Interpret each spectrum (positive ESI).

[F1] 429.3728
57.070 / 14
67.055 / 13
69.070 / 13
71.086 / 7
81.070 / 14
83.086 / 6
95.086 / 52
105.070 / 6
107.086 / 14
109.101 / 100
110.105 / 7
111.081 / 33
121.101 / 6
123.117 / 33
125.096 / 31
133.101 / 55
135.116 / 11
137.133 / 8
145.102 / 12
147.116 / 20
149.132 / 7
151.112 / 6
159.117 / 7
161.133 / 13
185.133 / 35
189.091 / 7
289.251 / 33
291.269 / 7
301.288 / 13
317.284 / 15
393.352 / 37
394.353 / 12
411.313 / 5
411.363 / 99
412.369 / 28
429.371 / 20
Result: Likely formula C29H48O2 ([M+H]+, ion C29H49O2+). Likely class: Steroids and steroid derivatives. RT = 6.0 min.
Fragment ions: 429.371: precursor; 411.363: C29H47O+ loss of H2O; 393.352: C29H45+ loss of 2 H2O; 317.284: C22H37O+; 301.288: C22H37+; 291.269: C20H35O+; 189.091: C12H13O2+; 185.133: C14H17+; 161.133: C12H17+; 159.117: C12H15+; 151.112: C10H15O+; 149.132: C11H17+; 147.116: C11H15+; 145.102: C11H13+; 137.133: C10H17+; 135.116: C10H15+; 133.101: C10H13+; 125.096: C8H13O+; 123.117: C9H15+; 121.101: C9H13+; 111.081: C7H11O+; 109.101: C8H13+; 107.086: C8H11+; 105.070: C8H9+; 95.086: C7H11+; 83.086: C6H11+; 81.070: C6H9+; 71.086: C5H11+; 69.070: C5H9+; 67.055: C5H7+; 57.070: C4H9+

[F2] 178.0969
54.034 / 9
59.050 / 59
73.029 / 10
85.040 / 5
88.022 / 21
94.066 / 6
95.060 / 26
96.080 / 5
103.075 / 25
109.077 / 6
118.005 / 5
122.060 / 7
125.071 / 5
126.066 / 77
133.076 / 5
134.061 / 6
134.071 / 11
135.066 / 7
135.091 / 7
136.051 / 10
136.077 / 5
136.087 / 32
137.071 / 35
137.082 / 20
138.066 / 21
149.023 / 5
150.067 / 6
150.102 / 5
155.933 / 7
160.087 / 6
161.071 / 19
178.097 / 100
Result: Ion formula C9H12N3O+; adduct and structure open. RT = 6.1 min.
Fragment ions: 178.097: precursor; 161.071: C9H9N2O+ loss of NH3; 160.087: C9H10N3+ loss of H2O; 150.102: C8H12N3+ loss of CO; 150.067: C7H8N3O+ loss of C2H4; 138.066: C6H8N3O+ loss of C3H4; 137.071: C7H9N2O+ loss of C2H3N; 136.087: C7H10N3+ loss of C2H2O; 136.051: C6H6N3O+ loss of C3H6; 135.091: C8H11N2+ loss of HNCO; 134.071: C7H8N3+ loss of C2H4O; 134.061: C8H8NO+ loss of CH4N2; 133.076: C8H9N2+ loss of CH3NO; 126.066: C5H8N3O+ loss of C4H4; 125.071: C6H9N2O+ loss of C3H3N; 122.060: C7H8NO+ loss of C2H4N2; 109.077: C6H9N2+ loss of C3H3NO; 96.080: C6H10N+ loss of C3H2N2O; 95.060: C5H7N2+ loss of C4H5NO; 94.066: C6H8N+ loss of C3H4N2O; 85.040: C3H5N2O+ loss of C6H7N; 59.050: C3H7O+; 54.034: C3H4N+

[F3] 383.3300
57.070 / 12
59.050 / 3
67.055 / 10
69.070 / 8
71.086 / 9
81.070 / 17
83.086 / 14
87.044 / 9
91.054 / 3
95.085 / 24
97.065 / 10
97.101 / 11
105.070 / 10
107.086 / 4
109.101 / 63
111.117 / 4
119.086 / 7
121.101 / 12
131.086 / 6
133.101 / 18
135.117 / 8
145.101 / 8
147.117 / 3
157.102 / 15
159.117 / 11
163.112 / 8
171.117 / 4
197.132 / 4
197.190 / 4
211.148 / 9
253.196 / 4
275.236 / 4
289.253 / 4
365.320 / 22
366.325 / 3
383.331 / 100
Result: Ion formula C27H43O+; adduct and structure open. Likely class: Steroids and steroid derivatives. RT = 5.8 min.
Fragment ions: 383.331: precursor; 365.320: C27H41+ loss of H2O; 289.253: C20H33O+ loss of C7H10; 275.236: C19H31O+; 253.196: C19H25+; 211.148: C16H19+; 197.190: C13H25O+; 197.132: C15H17+; 171.117: C13H15+; 163.112: C11H15O+; 159.117: C12H15+; 157.102: C12H13+; 147.117: C11H15+; 145.101: C11H13+; 135.117: C10H15+; 133.101: C10H13+; 131.086: C10H11+; 121.101: C9H13+; 119.086: C9H11+; 111.117: C8H15+; 109.101: C8H13+; 107.086: C8H11+; 105.070: C8H9+; 97.101: C7H13+; 97.065: C6H9O+; 95.085: C7H11+; 91.054: C7H7+; 83.086: C6H11+; 81.070: C6H9+; 71.086: C5H11+; 69.070: C5H9+; 67.055: C5H7+; 59.050: C3H7O+; 57.070: C4H9+

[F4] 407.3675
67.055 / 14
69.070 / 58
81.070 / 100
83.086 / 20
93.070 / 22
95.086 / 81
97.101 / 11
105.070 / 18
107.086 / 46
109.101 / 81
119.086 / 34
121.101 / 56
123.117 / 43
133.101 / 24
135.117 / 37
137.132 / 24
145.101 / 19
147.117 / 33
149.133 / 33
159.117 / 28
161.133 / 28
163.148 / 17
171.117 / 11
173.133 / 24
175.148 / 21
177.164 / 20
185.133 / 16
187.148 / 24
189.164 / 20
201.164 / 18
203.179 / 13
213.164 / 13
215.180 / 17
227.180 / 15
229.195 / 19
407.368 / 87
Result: Ion formula C30H47+; adduct and structure open. RT = 5.8 min.
Fragment ions: 407.368: precursor; 229.195: C17H25+; 227.180: C17H23+; 215.180: C16H23+; 213.164: C16H21+; 203.179: C15H23+; 201.164: C15H21+; 189.164: C14H21+; 187.148: C14H19+; 185.133: C14H17+; 177.164: C13H21+; 175.148: C13H19+; 173.133: C13H17+; 171.117: C13H15+; 163.148: C12H19+; 161.133: C12H17+; 159.117: C12H15+; 149.133: C11H17+; 147.117: C11H15+; 145.101: C11H13+; 137.132: C10H17+; 135.117: C10H15+; 133.101: C10H13+; 123.117: C9H15+; 121.101: C9H13+; 119.086: C9H11+; 109.101: C8H13+; 107.086: C8H11+; 105.070: C8H9+; 97.101: C7H13+; 95.086: C7H11+; 93.070: C7H9+; 83.086: C6H11+; 81.070: C6H9+; 69.070: C5H9+; 67.055: C5H7+

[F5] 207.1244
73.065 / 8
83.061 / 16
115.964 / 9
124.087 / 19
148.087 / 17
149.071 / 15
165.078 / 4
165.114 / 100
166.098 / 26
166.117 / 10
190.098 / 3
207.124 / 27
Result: Likely formula C10H14N4O ([M+H]+, ion C10H15N4O+). RT = 6.3 min.
Fragment ions: 207.124: precursor; 166.098: C8H12N3O+ loss of C2H3N; 165.114: C8H13N4+ loss of C2H2O; 149.071: C8H9N2O+ loss of C2H6N2; 148.087: C8H10N3+ loss of C2H5NO; 124.087: C6H10N3+ loss of C4H5NO; 83.061: C4H7N2+; 73.065: C4H9O+

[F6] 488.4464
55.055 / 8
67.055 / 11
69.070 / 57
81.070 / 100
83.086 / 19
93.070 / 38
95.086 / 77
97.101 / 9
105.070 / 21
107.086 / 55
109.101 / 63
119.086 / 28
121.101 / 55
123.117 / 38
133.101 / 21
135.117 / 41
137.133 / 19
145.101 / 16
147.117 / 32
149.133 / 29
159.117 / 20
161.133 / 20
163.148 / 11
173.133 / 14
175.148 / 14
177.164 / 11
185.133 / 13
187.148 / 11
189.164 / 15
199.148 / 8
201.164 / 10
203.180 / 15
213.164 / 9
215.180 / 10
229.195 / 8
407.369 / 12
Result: Likely formula C32H54O2 ([M+NH4]+, ion C32H58NO2+). RT = 5.8 min.
Fragment ions: 407.369: C30H47+ loss of C2H11NO2; 229.195: C17H25+; 215.180: C16H23+; 213.164: C16H21+; 203.180: C15H23+; 201.164: C15H21+; 199.148: C15H19+; 189.164: C14H21+; 187.148: C14H19+; 185.133: C14H17+; 177.164: C13H21+; 175.148: C13H19+; 173.133: C13H17+; 163.148: C12H19+; 161.133: C12H17+; 159.117: C12H15+; 149.133: C11H17+; 147.117: C11H15+; 145.101: C11H13+; 137.133: C10H17+; 135.117: C10H15+; 133.101: C10H13+; 123.117: C9H15+; 121.101: C9H13+; 119.086: C9H11+; 109.101: C8H13+; 107.086: C8H11+; 105.070: C8H9+; 97.101: C7H13+; 95.086: C7H11+; 93.070: C7H9+; 83.086: C6H11+; 81.070: C6H9+; 69.070: C5H9+; 67.055: C5H7+; 55.055: C4H7+

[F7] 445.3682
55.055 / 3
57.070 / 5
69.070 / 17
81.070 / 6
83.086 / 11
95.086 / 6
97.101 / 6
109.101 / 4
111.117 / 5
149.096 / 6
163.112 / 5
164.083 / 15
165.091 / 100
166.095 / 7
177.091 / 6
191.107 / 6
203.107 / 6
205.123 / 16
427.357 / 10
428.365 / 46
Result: Likely formula C29H48O3 ([M+H]+, ion C29H49O3+). Likely class: Prenol lipids. RT = 5.9 min.
Fragment ions: 428.365: C29H48O2+•; 427.357: C29H47O2+ loss of H2O; 205.123: C13H17O2+; 203.107: C13H15O2+; 191.107: C12H15O2+; 177.091: C11H13O2+; 165.091: C10H13O2+; 164.083: C10H12O2+•; 163.112: C11H15O+; 149.096: C10H13O+; 111.117: C8H15+; 97.101: C7H13+; 95.086: C7H11+; 83.086: C6H11+; 81.070: C6H9+; 69.070: C5H9+; 57.070: C4H9+
Candidates for C29H48O3 [M+H]+, with the chance of each: Cc1c(C)c2c(c(C)c1O)CC(=O)C(C)(CCCC(C)CCCC(C)CCCC(C)C)O2, p=17%; Cc1c(C)c2c(c(C)c1O)CCC(C)(CCCC(C)CCCC(C)CCCC1(C)CO1)O2 (in silico), p=6%; none of these, p=77%

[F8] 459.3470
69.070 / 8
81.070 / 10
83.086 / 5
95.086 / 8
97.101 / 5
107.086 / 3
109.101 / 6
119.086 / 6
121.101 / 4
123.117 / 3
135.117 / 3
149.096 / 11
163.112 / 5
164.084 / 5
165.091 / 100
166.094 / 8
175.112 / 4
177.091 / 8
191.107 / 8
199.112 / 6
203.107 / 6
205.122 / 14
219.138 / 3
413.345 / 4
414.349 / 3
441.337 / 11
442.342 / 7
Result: Ion formula C29H47O4+; adduct and structure open. RT = 6.1 min.
Fragment ions: 441.337: C29H45O3+ loss of H2O; 205.122: C13H17O2+; 203.107: C13H15O2+; 199.112: C14H15O+; 191.107: C12H15O2+; 177.091: C11H13O2+; 165.091: C10H13O2+; 163.112: C11H15O+; 149.096: C10H13O+; 119.086: C9H11+; 109.101: C8H13+; 97.101: C7H13+; 95.086: C7H11+; 83.086: C6H11+; 81.070: C6H9+; 69.070: C5H9+

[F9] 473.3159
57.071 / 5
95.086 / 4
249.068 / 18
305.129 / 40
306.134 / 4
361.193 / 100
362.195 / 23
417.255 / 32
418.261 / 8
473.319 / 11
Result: Likely formula C29H45O3P ([M+H]+, ion C29H46O3P+). Likely class: Benzene and substituted derivatives. RT = 6.0 min.
Fragment ions: 473.319: precursor; 417.255: C25H38O3P+ loss of C4H8; 361.193: C21H30O3P+; 305.129: C17H22O3P+; 249.068: C13H14O3P+; 57.071: C4H9+
Candidates for C29H45O3P [M+H]+, with the chance of each: CC(C)(C)c1ccc(OP(C)(=O)Oc2ccc(C(C)(C)C)cc2C(C)(C)C)c(C(C)(C)C)c1, p=25%; bis(2,4-ditert-butylphenyl) methyl phosphite, COP(Oc1ccc(C(C)(C)C)cc1C(C)(C)C)Oc1ccc(C(C)(C)C)cc1C(C)(C)C, p=14%; Cc1cc(C(C)(C)C)c(OP(O)Oc2ccc(C(C)(C)C)cc2C(C)(C)C)c(C(C)(C)C)c1, p=11%; none of these, p=50%

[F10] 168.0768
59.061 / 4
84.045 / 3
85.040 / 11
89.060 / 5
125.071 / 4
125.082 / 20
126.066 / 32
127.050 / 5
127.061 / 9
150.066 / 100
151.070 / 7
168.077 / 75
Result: Likely formula C7H9N3O2 ([M+H]+, ion C7H10N3O2+). RT = 6.4 min.
Fragment ions: 168.077: precursor; 150.066: C7H8N3O+ loss of H2O; 127.050: C5H7N2O2+ loss of C2H3N; 126.066: C5H8N3O+ loss of C2H2O; 85.040: C3H5N2O+ loss of C4H5NO; 59.061: C2H7N2+
Candidates for C7H9N3O2 [M+H]+, with the chance of each: N-(6-methoxypyrimidin-4-yl)acetamide, COc1cc(NC(C)=O)ncn1, p=6%; CC(=O)c1c(N)nc(C)[nH]c1=O (in silico), p=4%; N-(2-methyl-6-oxo-1H-pyrimidin-4-yl)acetamide, CC(=O)Nc1cc(=O)[nH]c(C)n1 (in silico), p=3%; none of these, p=87%

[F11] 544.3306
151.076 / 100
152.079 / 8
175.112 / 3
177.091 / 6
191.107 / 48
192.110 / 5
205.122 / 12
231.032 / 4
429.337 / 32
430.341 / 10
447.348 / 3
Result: Likely formula C28H46O7S ([M+NH4]+, ion C28H50NO7S+). Likely class: Prenol lipids. RT = 6.0 min.
Fragment ions: 231.032: C9H11O5S+; 205.122: C13H17O2+; 191.107: C12H15O2+; 177.091: C11H13O2+; 151.076: C9H11O2+
Candidates for C28H46O7S [M+NH4]+, with the chance of each: Cc1c(OS(=O)(=O)O)cc2c(c1C)OC(C)(CCCC(C)CCCC(C)CCCC(C)C(=O)O)CC2 (in silico), p=20%; Cc1c(OS(=O)(=O)O)cc2c(c1C)OC(C)(CCCCC(C)CCC(C)CCCC(C)C(=O)O)CC2, p=3%; none of these, p=77%

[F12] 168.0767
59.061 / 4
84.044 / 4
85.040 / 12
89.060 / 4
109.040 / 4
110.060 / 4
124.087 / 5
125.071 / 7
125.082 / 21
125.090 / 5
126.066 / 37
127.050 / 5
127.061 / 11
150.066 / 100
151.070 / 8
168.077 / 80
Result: Likely formula C7H9N3O2 ([M+H]+, ion C7H10N3O2+). RT = 6.1 min.
Fragment ions: 168.077: precursor; 150.066: C7H8N3O+ loss of H2O; 127.050: C5H7N2O2+ loss of C2H3N; 126.066: C5H8N3O+ loss of C2H2O; 125.071: C6H9N2O+ loss of HNCO; 124.087: C6H10N3+ loss of CO2; 85.040: C3H5N2O+ loss of C4H5NO; 59.061: C2H7N2+
Candidates for C7H9N3O2 [M+H]+, with the chance of each: N-(6-methoxypyrimidin-4-yl)acetamide, COc1cc(NC(C)=O)ncn1, p=6%; CC(=O)c1c(N)nc(C)[nH]c1=O (in silico), p=4%; N-(2-methyl-6-oxo-1H-pyrimidin-4-yl)acetamide, CC(=O)Nc1cc(=O)[nH]c(C)n1 (in silico), p=3%; none of these, p=87%

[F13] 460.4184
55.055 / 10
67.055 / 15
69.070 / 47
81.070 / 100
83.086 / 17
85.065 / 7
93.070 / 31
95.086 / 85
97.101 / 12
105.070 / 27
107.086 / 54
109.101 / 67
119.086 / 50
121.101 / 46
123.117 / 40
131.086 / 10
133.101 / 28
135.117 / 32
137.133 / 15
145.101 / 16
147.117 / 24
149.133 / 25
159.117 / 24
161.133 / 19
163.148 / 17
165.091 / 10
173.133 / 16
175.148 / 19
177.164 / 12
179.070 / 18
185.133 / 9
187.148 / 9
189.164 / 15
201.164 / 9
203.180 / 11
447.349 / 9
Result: Likely formula C30H50O2 ([M+NH4]+, ion C30H54NO2+). RT = 5.9 min.
Fragment ions: 203.180: C15H23+; 201.164: C15H21+; 189.164: C14H21+; 187.148: C14H19+; 185.133: C14H17+; 177.164: C13H21+; 175.148: C13H19+; 173.133: C13H17+; 165.091: C10H13O2+; 163.148: C12H19+; 161.133: C12H17+; 159.117: C12H15+; 149.133: C11H17+; 147.117: C11H15+; 145.101: C11H13+; 137.133: C10H17+; 135.117: C10H15+; 133.101: C10H13+; 131.086: C10H11+; 123.117: C9H15+; 121.101: C9H13+; 119.086: C9H11+; 109.101: C8H13+; 107.086: C8H11+; 105.070: C8H9+; 97.101: C7H13+; 95.086: C7H11+; 93.070: C7H9+; 85.065: C5H9O+; 83.086: C6H11+; 81.070: C6H9+; 69.070: C5H9+; 67.055: C5H7+; 55.055: C4H7+

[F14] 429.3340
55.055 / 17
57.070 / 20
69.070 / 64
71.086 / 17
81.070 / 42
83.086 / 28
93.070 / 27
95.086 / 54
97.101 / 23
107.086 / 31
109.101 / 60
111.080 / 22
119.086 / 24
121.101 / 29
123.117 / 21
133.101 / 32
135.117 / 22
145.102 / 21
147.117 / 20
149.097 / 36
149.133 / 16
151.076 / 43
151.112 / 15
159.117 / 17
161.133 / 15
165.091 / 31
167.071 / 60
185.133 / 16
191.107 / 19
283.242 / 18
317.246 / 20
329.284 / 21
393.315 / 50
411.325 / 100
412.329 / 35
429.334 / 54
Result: Ion formula C28H45O3+; adduct and structure open. RT = 5.8 min.
Fragment ions: 429.334: precursor; 411.325: C28H43O2+ loss of H2O; 393.315: C28H41O+ loss of 2 H2O; 329.284: C23H37O+; 317.246: C21H33O2+; 283.242: C21H31+; 191.107: C12H15O2+; 185.133: C14H17+; 167.071: C9H11O3+; 165.091: C10H13O2+; 161.133: C12H17+; 159.117: C12H15+; 151.112: C10H15O+; 151.076: C9H11O2+; 149.133: C11H17+; 149.097: C10H13O+; 147.117: C11H15+; 145.102: C11H13+; 135.117: C10H15+; 133.101: C10H13+; 123.117: C9H15+; 121.101: C9H13+; 119.086: C9H11+; 111.080: C7H11O+; 109.101: C8H13+; 107.086: C8H11+; 97.101: C7H13+; 95.086: C7H11+; 93.070: C7H9+; 83.086: C6H11+; 81.070: C6H9+; 71.086: C5H11+; 69.070: C5H9+; 57.070: C4H9+; 55.055: C4H7+

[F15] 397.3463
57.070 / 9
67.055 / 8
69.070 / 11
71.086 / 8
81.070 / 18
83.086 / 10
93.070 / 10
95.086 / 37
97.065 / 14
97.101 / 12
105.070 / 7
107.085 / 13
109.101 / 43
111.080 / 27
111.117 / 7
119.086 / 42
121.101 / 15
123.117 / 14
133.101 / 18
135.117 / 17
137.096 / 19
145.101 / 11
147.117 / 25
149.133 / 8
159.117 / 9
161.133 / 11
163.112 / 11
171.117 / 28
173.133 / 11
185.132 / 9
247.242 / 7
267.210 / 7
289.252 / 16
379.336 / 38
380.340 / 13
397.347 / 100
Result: Ion formula C28H45O+; adduct and structure open. Likely class: Steroids and steroid derivatives. RT = 5.9 min.
Fragment ions: 397.347: precursor; 379.336: C28H43+ loss of H2O; 289.252: C20H33O+; 267.210: C20H27+; 247.242: C18H31+; 185.132: C14H17+; 173.133: C13H17+; 171.117: C13H15+; 163.112: C11H15O+; 161.133: C12H17+; 159.117: C12H15+; 149.133: C11H17+; 147.117: C11H15+; 145.101: C11H13+; 137.096: C9H13O+; 135.117: C10H15+; 133.101: C10H13+; 123.117: C9H15+; 121.101: C9H13+; 119.086: C9H11+; 111.117: C8H15+; 111.080: C7H11O+; 109.101: C8H13+; 107.085: C8H11+; 105.070: C8H9+; 97.101: C7H13+; 97.065: C6H9O+; 95.086: C7H11+; 93.070: C7H9+; 83.086: C6H11+; 81.070: C6H9+; 71.086: C5H11+; 69.070: C5H9+; 67.055: C5H7+; 57.070: C4H9+

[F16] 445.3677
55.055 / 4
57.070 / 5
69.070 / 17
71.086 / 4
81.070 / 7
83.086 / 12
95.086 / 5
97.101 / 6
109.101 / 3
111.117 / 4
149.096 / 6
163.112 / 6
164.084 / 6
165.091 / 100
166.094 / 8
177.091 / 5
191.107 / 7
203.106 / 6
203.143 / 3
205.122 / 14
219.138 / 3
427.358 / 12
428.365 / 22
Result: Ion formula C29H49O3+; adduct and structure open. RT = 6.3 min.
Fragment ions: 428.365: C29H48O2+•; 427.358: C29H47O2+ loss of H2O; 205.122: C13H17O2+; 203.106: C13H15O2+; 191.107: C12H15O2+; 177.091: C11H13O2+; 165.091: C10H13O2+; 163.112: C11H15O+; 149.096: C10H13O+; 111.117: C8H15+; 97.101: C7H13+; 95.086: C7H11+; 83.086: C6H11+; 81.070: C6H9+; 71.086: C5H11+; 69.070: C5H9+; 57.070: C4H9+

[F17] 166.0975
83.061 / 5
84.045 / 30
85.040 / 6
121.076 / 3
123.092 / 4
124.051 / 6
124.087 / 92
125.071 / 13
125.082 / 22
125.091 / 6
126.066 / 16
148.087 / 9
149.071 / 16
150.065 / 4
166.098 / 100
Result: Ion formula C8H12N3O+; adduct and structure open. RT = 5.9 min.
Fragment ions: 166.098: precursor; 150.065: C7H8N3O+ loss of CH4; 149.071: C8H9N2O+ loss of NH3; 148.087: C8H10N3+ loss of H2O; 126.066: C5H8N3O+ loss of C3H4; 125.071: C6H9N2O+ loss of C2H3N; 124.087: C6H10N3+ loss of C2H2O; 124.051: C5H6N3O+ loss of C3H6; 85.040: C3H5N2O+ loss of C5H7N; 84.045: C4H6NO+ loss of C4H6N2; 83.061: C4H7N2+ loss of C4H5NO

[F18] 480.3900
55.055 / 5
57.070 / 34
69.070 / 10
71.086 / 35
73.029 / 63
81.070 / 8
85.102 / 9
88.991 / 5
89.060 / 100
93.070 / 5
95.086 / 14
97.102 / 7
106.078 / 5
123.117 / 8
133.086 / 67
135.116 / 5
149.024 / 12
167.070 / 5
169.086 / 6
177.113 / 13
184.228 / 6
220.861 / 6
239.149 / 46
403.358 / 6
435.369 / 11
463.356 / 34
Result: Likely formula C25H50O7 ([M+NH4]+, ion C25H54NO7+). RT = 5.8 min.
Fragment ions: 435.369: C24H51O6+ loss of CH3NO; 239.149: C10H23O6+; 169.086: C9H13O3+; 167.070: C9H11O3+; 135.116: C10H15+; 123.117: C9H15+; 97.102: C7H13+; 95.086: C7H11+; 93.070: C7H9+; 85.102: C6H13+; 81.070: C6H9+; 73.029: C3H5O2+; 71.086: C5H11+; 69.070: C5H9+; 57.070: C4H9+; 55.055: C4H7+
Candidates for C25H50O7 [M+NH4]+, with the chance of each: CCCCCCCCCCCCCCOCCOCCOCCOCCOCCOC=O (in silico), p=11%; CCCCCCCCCCCCCOCCOCCOCCOCCOCCOC(C)=O, p=5%; none of these, p=84%

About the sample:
Organism: Rattus norvegicus
MS platform: Q Exactive
Material: feces
Data set: ONR RatStudy
MassIVE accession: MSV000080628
